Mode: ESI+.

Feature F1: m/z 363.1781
215.1048	15	C14H15O2+
225.1254	17	C16H17O+
229.1204	17	C15H17O2+
243.0993	15	C15H15O3+
243.1358	16	C16H19O2+
257.1149	22	C16H17O3+
257.1515	20	C17H21O2+
267.1359	14	C18H19O2+ loss of C2H8O4
271.1301	17	C17H19O3+ loss of C3H8O3
271.1671	14	C18H23O2+ loss of C2H4O4
285.1092	17	C17H17O4+ loss of C3H10O2
285.1461	28	C18H21O3+ loss of C2H6O3
299.1618	28	C19H23O3+ loss of CH2O2 + H2O
303.1194	18	C17H19O5+ loss of C3H8O
303.1560	25	C18H23O4+ loss of C2H4O2
317.1361	24	C18H21O5+ loss of C2H6O
317.1720	32	C19H25O4+ loss of CH2O2
327.1565	21	C20H23O4+ loss of 2 H2O
331.1132	15
345.1298	23
345.1664	65	C20H25O5+ loss of H2O
363.1760	100	precursor
Assignment: Ion formula C20H27O6+; adduct and structure open. Retention time: 5.8 min.

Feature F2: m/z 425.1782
227.1048	22	C15H15O2+
255.0995	22
259.1313	24	C16H19O3+
269.1149	28
283.1306	22	C18H19O3+
287.1254	39	C17H19O4+
301.1407	25	C18H21O4+
315.1204	40	C18H19O5+
315.1556	21	C19H23O4+
319.1505	23
329.1354	46	C19H21O5+ loss of C2H8O4
333.1299	29	C18H21O6+ loss of C3H8O3
343.1521	22	C20H23O5+ loss of CH6O4
347.1457	48	C19H23O6+ loss of C2H6O3
361.1612	29	C20H25O6+ loss of CH2O2 + H2O
365.1555	33	C19H25O7+ loss of C2H4O2
375.1404	41	C20H23O7+ loss of CH6O2
379.1716	29	C20H27O7+ loss of CH2O2
389.1567	33	C21H25O7+ loss of 2 H2O
393.1517	48	C20H25O8+ loss of CH4O
407.1670	51	C21H27O8+ loss of H2O
425.1756	100	precursor
Assignment: Ion C21H29O9+, likely [M+H]+ of C21H28O9; structure open. Retention time: 5.8 min.

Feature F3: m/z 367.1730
201.0894	23	C13H13O2+
215.1048	24	C14H15O2+
229.0843	24
229.1203	32	C15H17O2+
243.1357	36	C16H19O2+
257.1152	27	C16H17O3+
261.1100	30	C15H17O4+
261.1461	25	C16H21O3+
271.1308	33	C17H19O3+ loss of C2H8O4
275.1247	24	C16H19O4+ loss of C3H8O3
289.1048	28	C16H17O5+ loss of C3H10O2
289.1411	52	C17H21O4+ loss of C2H6O3
303.1564	34	C18H23O4+ loss of CH2O2 + H2O
307.1148	26	C16H19O6+ loss of C3H8O
307.1499	27
317.1358	39	C18H21O5+ loss of CH6O2
321.1667	36	C18H25O5+ loss of CH2O2
331.1515	37	C19H23O5+ loss of 2 H2O
335.1082	23
335.1435	27
349.1616	58	C19H25O6+ loss of H2O
367.1714	100	precursor
Assignment: Ion C19H27O7+, likely [M+H]+ of C19H26O7; structure open. Retention time: 5.8 min.

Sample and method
Listed for the study as a whole: Synechococcus, environmental samples
Instrument: Orbitrap Fusion
Preparation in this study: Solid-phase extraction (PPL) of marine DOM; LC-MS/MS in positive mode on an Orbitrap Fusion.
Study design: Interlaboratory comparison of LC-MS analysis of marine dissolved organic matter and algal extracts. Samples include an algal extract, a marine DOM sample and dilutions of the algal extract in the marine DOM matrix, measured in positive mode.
This injection: material: marine DOM (PPL extract); method: positive mode MS2, Orbitrap Fusion
Project: DOM Interlab-LCMS 2021 - lab20
MassIVE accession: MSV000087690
